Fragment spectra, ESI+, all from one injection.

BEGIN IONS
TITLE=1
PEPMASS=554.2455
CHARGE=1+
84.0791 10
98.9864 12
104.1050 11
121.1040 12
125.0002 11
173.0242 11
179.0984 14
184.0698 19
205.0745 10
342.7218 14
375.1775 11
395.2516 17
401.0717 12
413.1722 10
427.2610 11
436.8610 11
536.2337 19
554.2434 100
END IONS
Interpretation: Formula C27H33FN7O3P ([M+H]+), rings plus double bonds: 15. No structure assigned. Retention 4.8 min.
Fragment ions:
205.0745: C7H14N2O3P+
554.2434: precursor

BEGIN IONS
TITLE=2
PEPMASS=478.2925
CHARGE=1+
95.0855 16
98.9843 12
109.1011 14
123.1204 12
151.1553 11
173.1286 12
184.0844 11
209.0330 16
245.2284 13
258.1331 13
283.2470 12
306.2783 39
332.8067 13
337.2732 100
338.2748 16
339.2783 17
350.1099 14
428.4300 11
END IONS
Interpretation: Fragments are those of a lysophosphatidylethanolamine. Mass fits LPE 18:2, C23H44NO7P, as [M+H]+. Retention 6.6 min.
Fragment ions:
95.0855: C7H11+
98.9843: H4O4P+
109.1011: C8H13+
306.2783: C20H36NO+
337.2732: C21H37O3+

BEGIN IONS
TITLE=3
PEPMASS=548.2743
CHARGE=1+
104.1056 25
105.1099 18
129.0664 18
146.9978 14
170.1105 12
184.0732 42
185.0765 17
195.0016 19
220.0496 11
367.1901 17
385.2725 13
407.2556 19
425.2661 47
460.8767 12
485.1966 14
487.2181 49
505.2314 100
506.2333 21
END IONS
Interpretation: The ion is C27H44NNaO7P+. Another ion of the same compound would help confirm this. (p = 0.91). Retention 6.6 min.
Fragment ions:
407.2556: C25H36NaO3+
505.2314: C25H39NaO7P+

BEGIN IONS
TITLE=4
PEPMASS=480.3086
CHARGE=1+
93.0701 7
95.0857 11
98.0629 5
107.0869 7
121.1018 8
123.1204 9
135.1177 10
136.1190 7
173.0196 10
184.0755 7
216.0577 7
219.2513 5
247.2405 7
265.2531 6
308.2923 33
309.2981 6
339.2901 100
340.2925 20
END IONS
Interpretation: The ion is C23H47NO7P+. Likely class: Glycerophospholipids. (p = 1.00). Retention 6.9 min.
Fragment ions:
93.0701: C7H9+
95.0857: C7H11+
121.1018: C9H13+
135.1177: C10H15+
247.2405: C18H31+
265.2531: C18H33O+
339.2901: C21H39O3+

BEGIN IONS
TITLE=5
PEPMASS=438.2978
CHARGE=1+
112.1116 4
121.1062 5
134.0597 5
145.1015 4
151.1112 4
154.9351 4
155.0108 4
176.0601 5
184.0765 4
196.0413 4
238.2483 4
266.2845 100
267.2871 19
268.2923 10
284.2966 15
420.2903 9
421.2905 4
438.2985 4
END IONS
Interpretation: Ion C21H45NO6P+, likely [M+H]+ of C21H44NO6P; structure open. (p = 0.92). Retention 6.9 min.
Fragment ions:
112.1116: C7H14N+
134.0597: C8H8NO+
155.0108: C3H8O5P+
266.2845: C18H36N+
438.2985: precursor

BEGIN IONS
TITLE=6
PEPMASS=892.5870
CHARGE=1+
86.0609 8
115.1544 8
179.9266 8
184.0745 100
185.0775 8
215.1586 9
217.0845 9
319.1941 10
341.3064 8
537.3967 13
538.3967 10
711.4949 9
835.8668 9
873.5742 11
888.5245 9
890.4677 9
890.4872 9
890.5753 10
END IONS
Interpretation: Precursor ion composition C53H83NO8P+; no structure assigned. Retention 8.2 min.
Fragment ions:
86.0609: C4H8NO+
217.0845: C6H18O6P+
341.3064: C21H41O3+

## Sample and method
Organism: Mus musculus
Mass spectrometer: maXis
This injection: extract: ethanol-water (9:1); sex: female; health: healthy; method: extraction ethanol-water (9:1); C18 positive ESI; genotype: specific pathogen free
Project: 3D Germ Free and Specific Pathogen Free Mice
Keywords: mouse
